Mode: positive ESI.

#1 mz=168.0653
80.0496/1
95.0603/17
96.0444/1
105.9629/1
113.0081/1
124.0392/49 "C6H6NO2+ (loss of C2H4O)"
124.0756/2
124.0868/2
131.0188/9
145.0347/2
149.0295/3
150.0549/1
154.0347/6
168.0652/100 "precursor"
Assignment: Ion formula C8H10NO3+; adduct and structure open. May be an in-source fragment. (p = 0.99). Observed at 0.3 min.

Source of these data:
Species named by the depositors: Homo sapiens
Acquired on: Q Exactive
Preparation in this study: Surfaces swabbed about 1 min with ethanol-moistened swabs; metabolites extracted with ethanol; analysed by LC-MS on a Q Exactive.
Setting: house
Material: surface swab
Extract: ethanol
Dataset: Homechem LCMS data
